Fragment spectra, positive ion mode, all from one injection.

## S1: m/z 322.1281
69.0706,0.10 = C5H9+ / 86.0971,0.34 = C5H12N+ / 96.0450,1.00 = C5H6NO+ / 97.0654,0.06 = C6H9O+ / 130.0866,0.23 = C6H12NO2+ (loss of C10H8O4) / 132.1022,0.36 = C6H14NO2+ (loss of C10H6O4) / 182.1544,0.09 / 190.0862,0.05 = C11H12NO2+ (loss of C5H8O4) / 277.1911,0.06 / 304.1182,0.08 = C16H18NO5+ (loss of H2O)
Annotation?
C16H20NO6+; most likely C16H19NO6 as [M+H]+. No structure assigned. RT 503 s.

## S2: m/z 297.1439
86.0970,0.24 = C5H12N+ / 147.0923,0.30 = C9H11N2+ (loss of C5H10O5) / 154.0870,0.20 = C8H12NO2+ (loss of C6H9NO3) / 159.0921,0.55 = C10H11N2+ (loss of C4H10O5) / 165.1027,1.00 = C9H13N2O+ (loss of C5H8O4) / 177.1027,0.84 = C10H13N2O+ (loss of C4H8O4) / 195.1131,0.34 = C10H15N2O2+ (loss of C4H6O3) / 237.1236,0.52 = C12H17N2O3+ (loss of C2H4O2) / 251.1378,0.24 / 279.1333,0.25
What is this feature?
Composition C14H21N2O5+; not identified further. RT 505 s.

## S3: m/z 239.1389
123.0923,0.06 = C7H11N2+ (loss of C5H8O3) / 135.0920,0.10 = C8H11N2+ (loss of C4H8O3) / 149.1078,0.08 = C9H13N2+ (loss of C3H6O3) / 161.1080,0.06 = C10H13N2+ (loss of C2H6O3) / 177.1027,0.47 = C10H13N2O+ (loss of C2H6O2) / 179.1189,0.06 = C10H15N2O+ (loss of C2H4O2) / 193.0498,0.08 / 195.1131,1.00 = C10H15N2O2+ (loss of C2H4O) / 221.0449,0.24 / 239.1402,0.82 = C12H19N2O3+ (precursor)
What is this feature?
Composition C12H19N2O3+; not identified further. RT 505 s.

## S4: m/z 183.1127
70.0658,0.03 = C4H8N+ (loss of C5H7NO2) / 113.9642,0.01 / 123.0920,0.09 = C7H11N2+ (loss of C2H4O2) / 127.0869,0.02 / 135.0920,0.11 = C8H11N2+ (loss of CH4O2) / 138.1281,0.09 / 139.0868,0.03 = C7H11N2O+ (loss of C2H4O) / 155.1547,0.04 / 165.1025,0.67 = C9H13N2O+ (loss of H2O) / 183.1130,1.00 = C9H15N2O2+ (precursor)
Identity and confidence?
Composition C9H15N2O2+; not identified further. RT 506 s.

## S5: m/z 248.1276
70.0659,0.13 = C4H8N+ (loss of C10H10O3) / 84.0451,0.13 = C4H6NO+ (loss of C10H12O2) / 95.0499,0.08 = C6H7O+ (loss of C8H11NO2) / 98.0609,0.09 = C5H8NO+ (loss of C9H10O2) / 140.0347,0.18 = C6H6NO3+ (loss of C8H12) / 202.0872,0.14 = C12H12NO2+ (loss of C2H6O) / 220.0972,0.09 = C12H14NO3+ (loss of C2H4) / 230.0817,0.13 / 230.1184,0.10 = C14H16NO2+ (loss of H2O) / 248.1290,1.00 = C14H18NO3+ (precursor)
What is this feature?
Composition C14H18NO3+; not identified further. RT 507 s.

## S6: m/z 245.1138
70.0659,1.00 = C4H8N+ (loss of C6H9NO5) / 86.0971,0.21 = C5H12N+ (loss of C5H5NO5) / 98.0607,0.03 / 120.0812,0.50 = C8H10N+ (loss of C2H7NO5) / 131.0495,0.02 / 154.0740,0.11 = C7H10N2O2+• / 172.1126,0.04 / 217.1342,0.25
Annotation?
C10H17N2O5+; most likely C10H16N2O5 as [M+H]+. No structure assigned. Class: Carboxylic acids and derivatives. RT 507 s.
Ranked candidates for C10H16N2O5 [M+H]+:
  0.41 Prolylglutamic acid, O=C(O)CCC(NC(=O)C1CCCN1)C(=O)O
  0.59 none of these

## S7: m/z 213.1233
70.0659,0.13 = C4H8N+ (loss of C6H9NO3) / 116.0711,0.04 = C5H10NO2+ (loss of C5H7NO) / 135.0921,0.22 = C8H11N2+ (loss of C2H6O3) / 149.1077,0.08 = C9H13N2+ (loss of CH2O2 + H2O) / 151.0871,0.03 = C8H11N2O+ (loss of C2H6O2) / 165.1026,0.03 = C9H13N2O+ (loss of CH4O2) / 167.0708,0.06 = C9H11O3+ (loss of CH6N2) / 177.1028,0.46 = C10H13N2O+ (loss of 2 H2O) / 195.1133,0.39 = C10H15N2O2+ (loss of H2O) / 213.1239,1.00 = C10H17N2O3+ (precursor)
Best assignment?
Composition C10H17N2O3+; not identified further. Class: Diazines. Possibly formed in the source. RT 510 s.

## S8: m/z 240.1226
84.0451,0.05 = C4H6NO+ (loss of C8H12O3) / 105.0705,0.06 = C8H9+ (loss of C4H9NO4) / 120.0815,0.02 = C8H10N+ (loss of C4H8O4) / 126.0555,0.11 = C6H8NO2+ (loss of C6H10O2) / 142.1231,0.04 = C8H16NO+ (loss of C4H2O3) / 194.1188,0.06 = C11H16NO2+ (loss of CH2O2) / 195.1496,0.03 / 217.0759,0.03 / 222.1125,0.03 = C12H16NO3+ (loss of H2O) / 240.1234,1.00 = C12H18NO4+ (precursor)
Identity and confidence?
Composition C12H18NO4+; not identified further. RT 512 s.

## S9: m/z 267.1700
70.0659,0.09 = C4H8N+ (loss of C10H15NO3) / 83.0499,0.04 = C5H7O+ (loss of C9H16N2O2) / 142.1230,0.47 = C8H16NO+ (loss of C6H7NO2) / 152.1073,0.10 = C9H14NO+ (loss of C5H9NO2) / 165.1028,0.03 = C9H13N2O+ (loss of C5H10O2) / 180.1022,0.03 = C10H14NO2+ (loss of C4H9NO) / 185.1288,0.03 = C9H17N2O2+ (loss of C5H6O) / 239.1761,0.03 = C13H23N2O2+ (loss of CO) / 249.1123,0.02 / 267.1708,1.00 = C14H23N2O3+ (precursor)
What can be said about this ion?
Composition C14H23N2O3+; not identified further. Class: Carboxylic acids and derivatives. RT 512 s.

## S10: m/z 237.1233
120.0813,1.00 = C8H10N+ (loss of C4H7NO3) / 166.0867,0.14 = C9H12NO2+ (loss of C3H5NO) / 177.0557,0.04 / 177.1030,0.23 = C10H13N2O+ (loss of C2H4O2) / 191.1188,0.06 = C11H15N2O+ (loss of CH2O2) / 192.0666,0.05 = C10H10NO3+ (loss of C2H7N) / 192.1023,0.46 = C11H14NO2+ (loss of CH3NO) / 195.1134,0.05 = C10H15N2O2+ (loss of C2H2O) / 219.0644,0.05 / 237.1245,0.53 = C12H17N2O3+ (precursor)
Which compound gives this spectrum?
Composition C12H17N2O3+; not identified further. RT 513 s.

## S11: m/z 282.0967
72.0816,0.39 = C4H10N+ / 86.0973,0.51 = C5H12N+ (loss of C8H4O6) / 121.0287,0.28 = C7H5O2+ (loss of C6H11NO4) / 165.0187,0.38 = C8H5O4+ (loss of C5H11NO2) / 194.0454,0.24 = C9H8NO4+ (loss of C4H8O2) / 194.1175,0.29 = C11H16NO2+ (loss of C2O4) / 236.0930,0.48 = C12H14NO4+ (loss of CH2O2) / 264.1236,0.39 / 264.1595,0.39 / 282.1000,1.00 = C13H16NO6+ (precursor)
Which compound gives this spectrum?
C13H16NO6+; most likely C13H15NO6 as [M+H]+. No structure assigned. RT 513 s.

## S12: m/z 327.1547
152.1073,0.07 = C9H14NO+ (loss of C6H9NO5) / 168.0661,0.47 = C8H10NO3+ (loss of C7H13NO3) / 177.1028,0.10 = C10H13N2O+ (loss of C5H10O5) / 251.1399,0.09 = C13H19N2O3+ (loss of C2H4O3) / 253.1553,0.22 = C13H21N2O3+ (loss of C2H2O3) / 281.1509,0.57 = C14H21N2O4+ (loss of CH2O2) / 297.1458,0.12 = C14H21N2O5+ (loss of CH2O) / 299.1621,0.14 = C14H23N2O5+ (loss of CO) / 309.1483,0.10 / 327.1565,1.00 = C15H23N2O6+ (precursor)
Annotation?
C15H23N2O6+; most likely C15H22N2O6 as [M+H]+. No structure assigned. Class: Carboxylic acids and derivatives. RT 514 s.

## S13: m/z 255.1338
86.0971,0.13 = C5H12N+ (loss of C7H7NO4) / 135.0921,0.14 = C8H11N2+ (loss of C4H8O4) / 149.1079,0.11 = C9H13N2+ (loss of C3H6O4) / 165.1030,0.13 = C9H13N2O+ (loss of C3H6O3) / 177.1029,1.00 = C10H13N2O+ (loss of C2H6O3) / 195.0784,0.16 / 195.1133,0.61 = C10H15N2O2+ (loss of C2H4O2) / 213.1240,0.11 = C10H17N2O3+ (loss of C2H2O) / 237.1243,0.71 = C12H17N2O3+ (loss of H2O) / 255.1355,0.28 = C12H19N2O4+ (precursor)
Best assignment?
Composition C12H19N2O4+; not identified further. RT 514 s.

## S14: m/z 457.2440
70.0659,1.00 = C4H8N+ / 72.0816,0.13 = C4H10N+ / 84.0450,0.07 = C4H6NO+ / 86.0972,0.30 = C5H12N+ / 116.0713,0.19 = C5H10NO2+ / 213.1241,0.99 = C10H17N2O3+ / 217.1344,0.39 = C13H17N2O+ / 225.1240,0.06 = C11H17N2O3+ / 229.1567,0.08 / 245.1297,0.09 = C14H17N2O2+
Best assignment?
C24H33N4O5+; most likely C24H32N4O5 as [M+H]+. No structure assigned. Class: Polypeptides. RT 514 s.
Ranked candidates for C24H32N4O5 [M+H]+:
  0.11 O=C(NC(Cc1ccccc1)C(=O)N1CCCC1C(=O)N1CCCC1C(=O)O)C1CCCN1 (in silico)
  0.06 NC(Cc1ccccc1)C(=O)N1CCCC1C(=O)N1CCCC1C(=O)N1CCCC1C(=O)O (in silico)
  0.83 none of these

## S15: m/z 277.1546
86.0972,0.28 = C5H12N+ (loss of C10H9NO3) / 120.0813,0.27 = C8H10N+ (loss of C7H11NO3) / 136.0762,0.34 = C8H10NO+ (loss of C7H11NO2) / 203.1184,1.00 = C12H15N2O+ (loss of C3H6O2) / 214.1080,0.15 / 215.1189,0.16 = C13H15N2O+ (loss of C2H6O2) / 231.1134,0.43 = C13H15N2O2+ (loss of C2H6O) / 232.0969,0.16 = C13H14NO3+ (loss of C2H7N) / 259.1439,0.32 / 277.1558,0.90 = C15H21N2O3+ (precursor)
What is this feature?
Composition C15H21N2O3+; not identified further. RT 514 s.

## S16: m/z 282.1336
72.0815,0.80 = C4H10N+ / 86.0973,0.75 = C5H12N+ (loss of C9H8O5) / 121.0294,0.42 = C7H5O2+ (loss of C7H15NO3) / 124.0762,1.00 = C7H10NO+ (loss of C7H10O4) / 152.0709,0.61 = C8H10NO2+ (loss of C6H10O3) / 236.0919,0.67 = C12H14NO4+ (loss of C2H6O) / 236.1267,0.53 / 264.1231,0.81 / 264.1585,0.45 / 282.1362,0.89 = C14H20NO5+ (precursor)
What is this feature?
C14H20NO5+; most likely C14H19NO5 as [M+H]+. No structure assigned. Class: Carboxylic acids and derivatives. RT 514 s.

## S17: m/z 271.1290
70.0660,0.33 = C4H8N+ / 86.0972,0.23 = C5H12N+ (loss of C7H7NO5) / 112.0763,0.75 = C6H10NO+ (loss of C6H9NO4) / 116.0712,1.00 = C5H10NO2+ (loss of C7H9NO3) / 128.1074,0.22 = C7H14NO+ (loss of C5H5NO4) / 140.0710,0.39 = C7H10NO2+ (loss of C5H9NO3) / 144.1024,0.38 = C7H14NO2+ (loss of C5H5NO3) / 148.0519,0.13 = C9H8O2+• / 165.0546,0.12 = C9H9O3+ (loss of C3H10N2O2) / 211.0760,0.12
Best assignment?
C12H19N2O5+; most likely C12H18N2O5 as [M+H]+. No structure assigned. Class: Carboxylic acids and derivatives. RT 515 s.

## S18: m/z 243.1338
70.0659,0.29 = C4H8N+ (loss of C7H11NO4) / 81.0343,0.63 = C5H5O+ (loss of C6H14N2O3) / 86.0972,0.37 = C5H12N+ (loss of C6H7NO4) / 130.0086,0.43 / 144.1023,1.00 = C7H14NO2+ (loss of C4H5NO2) / 152.0585,0.66 = C7H8N2O2+• / 187.1237,0.81 / 197.1283,0.51 = C10H17N2O2+ (loss of CH2O2) / 215.0699,0.44 / 215.1190,0.91
What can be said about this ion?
C11H19N2O4+; most likely C11H18N2O4 as [M+H]+. No structure assigned. RT 516 s.

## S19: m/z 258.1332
70.0659,0.37 = C4H8N+ (loss of C8H12O5) / 72.0816,1.00 = C4H10N+ (loss of C8H10O5) / 86.0972,0.39 = C5H12N+ (loss of C7H8O5) / 114.0919,0.25 = C6H12NO+ (loss of C6H8O4) / 118.0868,0.66 = C5H12NO2+ (loss of C7H8O3) / 126.0549,0.14 = C6H8NO2+ (loss of C6H12O3) / 212.1282,0.27 = C11H18NO3+ (loss of CH2O2) / 216.1022,0.13 / 230.0821,0.14 / 240.0648,0.18
What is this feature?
Composition C12H20NO5+; not identified further. Class: Carboxylic acids and derivatives. Possibly formed in the source. RT 516 s.

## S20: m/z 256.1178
86.0970,0.12 = C5H12N+ (loss of C7H6O5) / 125.0241,0.18 = C6H5O3+ (loss of C6H13NO2) / 142.0501,0.22 = C6H8NO3+ (loss of C6H10O2) / 178.1060,0.29 / 196.1162,0.18 / 210.1128,0.36 = C11H16NO3+ (loss of CH2O2) / 228.1248,0.12 = C11H18NO4+ (loss of CO) / 233.0973,0.20 / 238.1293,0.21 / 256.1189,1.00 = C12H18NO5+ (precursor)
What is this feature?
C12H18NO5+; most likely C12H17NO5 as [M+H]+. No structure assigned. RT 518 s.

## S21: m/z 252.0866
86.0972,0.09 / 162.0918,0.11 = C10H12NO+ (loss of C2H2O4) / 165.1026,0.15 / 178.0867,0.24 = C10H12NO2+ (loss of C2H2O3) / 180.1023,1.00 = C10H14NO2+ (loss of C2O3) / 206.0817,0.13 = C11H12NO3+ (loss of CH2O2) / 211.1447,0.14 / 216.0661,0.10 = C12H10NO3+ (loss of 2 H2O) / 234.0772,0.14 = C12H12NO4+ (loss of H2O) / 252.0886,0.10 = C12H14NO5+ (precursor)
Which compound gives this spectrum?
C12H14NO5+; most likely C12H13NO5 as [M+H]+. No structure assigned. RT 523 s.

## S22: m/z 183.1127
113.9642,0.03 / 123.0446,0.07 = C7H7O2+ (loss of C2H8N2) / 123.0921,0.09 = C7H11N2+ (loss of C2H4O2) / 135.0921,0.11 = C8H11N2+ (loss of CH4O2) / 139.0871,0.04 = C7H11N2O+ (loss of C2H4O) / 151.0471,0.04 / 155.0712,0.03 / 160.0523,0.09 / 165.1026,0.68 = C9H13N2O+ (loss of H2O) / 183.1131,1.00 = C9H15N2O2+ (precursor)
What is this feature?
Composition C9H15N2O2+; not identified further. Possibly formed in the source. RT 528 s.

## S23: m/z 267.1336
70.0659,0.22 = C4H8N+ (loss of C9H11NO4) / 83.0498,0.09 = C5H7O+ (loss of C8H12N2O3) / 86.0972,0.05 = C5H12N+ (loss of C8H7NO4) / 134.0968,0.06 = C9H12N+ (loss of C4H7NO4) / 142.1231,1.00 = C8H16NO+ (loss of C5H3NO3) / 152.1074,0.23 = C9H14NO+ (loss of C4H5NO3) / 154.0867,0.39 = C8H12NO2+ (loss of C5H7NO2) / 155.0816,0.13 = C7H11N2O2+ (loss of C6H8O2) / 180.1026,0.06 = C10H14NO2+ (loss of C3H5NO2) / 239.1760,0.06
Which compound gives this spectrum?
Composition C13H19N2O4+; not identified further. RT 531 s.

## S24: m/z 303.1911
70.0660,0.02 / 72.0816,0.19 = C4H10N+ / 86.0972,0.27 = C5H12N+ / 118.0868,0.15 = C5H12NO2+ (loss of C9H15NO3) / 132.1024,0.13 = C6H14NO2+ (loss of C8H13NO3) / 144.1024,0.60 = C7H14NO2+ (loss of C7H13NO3) / 158.1181,1.00 = C8H16NO2+ (loss of C6H11NO3) / 159.1219,0.03 / 172.0976,0.03 / 186.1129,0.05 = C9H16NO3+ (loss of C5H11NO2)
Annotation?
C14H27N2O5+; most likely C14H26N2O5 as [M+H]+. No structure assigned. RT 532 s.

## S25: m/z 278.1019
70.0659,0.17 = C4H8N+ / 86.0972,0.85 / 121.0653,0.10 = C8H9O+ (loss of C6H7NO4) / 164.0713,0.37 = C9H10NO2+ (loss of C5H6O3) / 164.0902,0.10 / 166.0869,0.11 = C9H12NO2+ (loss of C5H4O3) / 178.0868,1.00 = C10H12NO2+ (loss of C4H4O3) / 227.0503,0.14 / 232.0976,0.55 = C13H14NO3+ (loss of CH2O2) / 260.0893,0.10
Identity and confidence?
C14H16NO5+; most likely C14H15NO5 as [M+H]+. No structure assigned. RT 533 s.

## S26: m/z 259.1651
55.0550,0.05 = C4H7+ / 72.0815,0.98 = C4H10N+ (loss of C8H13NO4) / 86.0971,0.96 = C5H12N+ (loss of C7H11NO4) / 100.0763,0.07 = C5H10NO+ (loss of C7H13NO3) / 132.1023,0.17 = C6H14NO2+ (loss of C6H9NO2) / 146.1180,0.09 = C7H16NO2+ (loss of C5H7NO2) / 160.1336,1.00 = C8H18NO2+ (loss of C4H5NO2) / 185.1654,0.12 = C10H21N2O+ (loss of C2H2O3) / 200.1286,0.05 = C10H18NO3+ (loss of C2H5NO) / 217.0865,0.05
Which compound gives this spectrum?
C12H23N2O4+; most likely C12H22N2O4 as [M+H]+. No structure assigned. Class: Carboxylic acids and derivatives. RT 533 s.

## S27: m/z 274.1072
72.0815,0.11 = C4H10N+ / 86.0971,0.12 / 100.0764,0.13 = C5H10NO+ (loss of C10H6O3) / 114.0919,0.17 / 115.0955,0.10 / 120.0813,0.28 = C8H10N+ (loss of C7H6O4) / 228.1039,0.25 / 229.1340,0.14 / 256.0953,0.20 / 274.1076,1.00 = C15H16NO4+ (precursor)
Annotation?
Composition C15H16NO4+; not identified further. RT 534 s.

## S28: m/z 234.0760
110.0603,0.11 = C6H8NO+ (loss of C6H4O3) / 112.0764,0.14 / 120.0814,0.13 = C8H10N+ (loss of C4H2O4) / 138.0554,0.31 = C7H8NO2+ (loss of C5H4O2) / 166.0504,0.94 = C8H8NO3+ (loss of C4H4O) / 188.0713,0.17 = C11H10NO2+ (loss of CH2O2) / 188.1079,0.11 / 216.0658,0.50 = C12H10NO3+ (loss of H2O) / 216.1023,0.37 / 234.0767,1.00 = C12H12NO4+ (precursor)
Identity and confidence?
C12H12NO4+; most likely C12H11NO4 as [M+H]+. No structure assigned. RT 535 s.

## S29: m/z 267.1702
70.0659,0.11 = C4H8N+ (loss of C10H15NO3) / 86.0972,0.07 = C5H12N+ (loss of C9H11NO3) / 134.0968,0.10 = C9H12N+ (loss of C5H11NO3) / 142.1231,0.45 = C8H16NO+ (loss of C6H7NO2) / 152.1075,0.11 = C9H14NO+ (loss of C5H9NO2) / 154.0867,0.66 = C8H12NO2+ (loss of C6H11NO) / 155.0814,0.11 = C7H11N2O2+ (loss of C7H12O) / 162.0919,0.05 = C10H12NO+ (loss of C4H11NO2) / 239.1407,0.05 = C12H19N2O3+ (loss of C2H4) / 267.1718,1.00 = C14H23N2O3+ (precursor)
What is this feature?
Composition C14H23N2O3+; not identified further. RT 535 s.

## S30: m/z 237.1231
120.0813,0.70 = C8H10N+ (loss of C4H7NO3) / 147.0924,0.17 = C9H11N2+ (loss of C3H6O3) / 159.0924,0.31 = C10H11N2+ (loss of C2H6O3) / 177.1030,0.77 = C10H13N2O+ (loss of C2H4O2) / 185.0709,0.19 = C11H9N2O+ (loss of CH8O2) / 187.0397,0.17 / 191.0673,0.21 / 192.1023,0.38 = C11H14NO2+ (loss of CH3NO) / 219.0656,0.42 / 237.1240,1.00 = C12H17N2O3+ (precursor)
Identity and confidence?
Composition C12H17N2O3+; not identified further. RT 536 s.

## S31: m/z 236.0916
121.0652,0.28 = C8H9O+ (loss of C4H5NO3) / 176.0711,0.24 = C10H10NO2+ (loss of C2H4O2) / 177.1031,0.39 / 190.0868,0.69 = C11H12NO2+ (loss of CH2O2) / 190.1220,0.31 / 191.0686,0.25 / 191.1063,0.42 / 218.0818,0.60 = C12H12NO3+ (loss of H2O) / 219.0654,0.34 = C12H11O4+ (loss of NH3) / 236.0915,1.00 = C12H14NO4+ (precursor)
Best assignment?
Composition C12H14NO4+; not identified further. RT 536 s.

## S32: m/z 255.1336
86.0971,0.38 = C5H12N+ (loss of C7H7NO4) / 114.0919,0.46 = C6H12NO+ (loss of C6H7NO3) / 125.0237,0.18 = C6H5O3+ (loss of C6H14N2O) / 177.1028,1.00 = C10H13N2O+ (loss of C2H6O3) / 195.1133,0.65 = C10H15N2O2+ (loss of C2H4O2) / 210.1128,0.39 = C11H16NO3+ (loss of CH3NO) / 214.1636,0.34 / 227.0705,0.34 / 237.1242,0.74 = C12H17N2O3+ (loss of H2O) / 255.1364,0.35 = C12H19N2O4+ (precursor)
Identity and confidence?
Composition C12H19N2O4+; not identified further. RT 537 s.

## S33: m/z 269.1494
70.0659,0.15 = C4H8N+ (loss of C9H13NO4) / 86.0972,0.07 = C5H12N+ (loss of C8H9NO4) / 121.1017,0.04 = C9H13+ (loss of C4H8N2O4) / 152.0708,0.04 = C8H10NO2+ (loss of C5H11NO2) / 166.1234,0.05 = C10H16NO+ (loss of C3H5NO3) / 195.1496,1.00 = C11H19N2O+ (loss of C2H2O3) / 223.1447,0.57 = C12H19N2O2+ (loss of CH2O2) / 251.1398,0.04 = C13H19N2O3+ (loss of H2O) / 251.1748,0.04 / 269.1529,0.07 = C13H21N2O4+ (precursor)
Which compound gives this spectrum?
C13H21N2O4+; most likely C13H20N2O4 as [M+H]+. No structure assigned. Class: Carboxylic acids and derivatives. RT 538 s.
Ranked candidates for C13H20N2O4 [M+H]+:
  0.12 CC(C)CC(C(=O)O)N1CC(=O)N2CCCC2C1=O (in silico)
  0.88 none of these

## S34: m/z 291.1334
98.0607,1.00 = C5H8NO+ (loss of C10H11NO3) / 125.0238,0.20 = C6H5O3+ (loss of C9H14N2O) / 126.0555,0.73 = C6H8NO2+ (loss of C9H11NO2) / 176.0950,0.15 = C10H12N2O+• / 204.0660,0.47 = C11H10NO3+ (loss of C4H9NO) / 246.1119,0.19 / 249.0758,0.27 / 256.0975,0.26 = C15H14NO3+ (loss of H2O + NH3) / 274.1076,0.30 = C15H16NO4+ (loss of NH3) / 291.1349,0.16 = C15H19N2O4+ (precursor)
What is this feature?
Composition C15H19N2O4+; not identified further. Class: Carboxylic acids and derivatives. RT 538 s.

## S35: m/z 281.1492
161.1080,0.03 = C10H13N2+ (loss of C4H8O4) / 175.1235,0.14 = C11H15N2+ (loss of C3H6O4) / 191.1183,0.25 = C11H15N2O+ (loss of C3H6O3) / 203.1183,0.08 = C12H15N2O+ (loss of C2H6O3) / 219.1135,0.04 = C12H15N2O2+ (loss of C2H6O2) / 221.1292,0.35 = C12H17N2O2+ (loss of C2H4O2) / 235.1447,0.04 = C13H19N2O2+ (loss of CH2O2) / 245.1291,0.10 = C14H17N2O2+ (loss of 2 H2O) / 263.1395,0.14 = C14H19N2O3+ (loss of H2O) / 281.1504,1.00 = C14H21N2O4+ (precursor)
Best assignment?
Composition C14H21N2O4+; not identified further. RT 539 s.

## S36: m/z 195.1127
70.0659,0.11 = C4H8N+ (loss of C6H7NO2) / 135.0920,1.00 = C8H11N2+ (loss of C2H4O2) / 136.0955,0.02 / 149.1078,0.03 / 153.1025,0.05 = C8H13N2O+ (loss of C2H2O) / 177.0550,0.03 / 177.1029,0.08 = C10H13N2O+ (loss of H2O) / 178.0871,0.02 / 195.1131,0.91 = C10H15N2O2+ (precursor)
What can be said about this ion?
Composition C10H15N2O2+; not identified further. RT 540 s.

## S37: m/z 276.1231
86.0973,0.20 = C5H12N+ (loss of C10H6O4) / 112.0398,0.29 = C5H6NO2+ (loss of C10H12O2) / 120.0811,0.29 = C8H10N+ (loss of C7H8O4) / 147.0921,0.49 / 186.0920,0.55 = C12H12NO+ (loss of C3H6O3) / 230.0819,0.66 = C13H12NO3+ (loss of C2H6O) / 230.1184,0.25 = C14H16NO2+ (loss of CH2O2) / 258.0773,0.41 / 258.1130,0.27 = C15H16NO3+ (loss of H2O) / 276.1242,1.00 = C15H18NO4+ (precursor)
What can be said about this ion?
Composition C15H18NO4+; not identified further. RT 543 s.

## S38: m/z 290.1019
98.0610,0.28 = C5H8NO+ (loss of C10H8O4) / 124.0399,0.54 = C6H6NO2+ (loss of C9H10O3) / 126.0556,0.24 = C6H8NO2+ (loss of C9H8O3) / 161.0601,0.37 = C10H9O2+ (loss of C5H7NO3) / 190.0871,0.33 = C11H12NO2+ (loss of C4H4O3) / 244.0972,0.55 = C14H14NO3+ (loss of CH2O2) / 249.0770,0.25 = C13H13O5+ (loss of C2H3N) / 272.0922,0.82 = C15H14NO4+ (loss of H2O) / 273.1594,0.25 / 290.1025,1.00 = C15H16NO5+ (precursor)
Identity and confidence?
Composition C15H16NO5+; not identified further. RT 543 s.

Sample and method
Source given for the study: cereal vinegar sediment (food)
MS platform: Q Exactive HF-X
Run details: material: cereal vinegar sediment; method: positive mode, HSS T3, Q Exactive HF-X; extract: 80% methanol
Project: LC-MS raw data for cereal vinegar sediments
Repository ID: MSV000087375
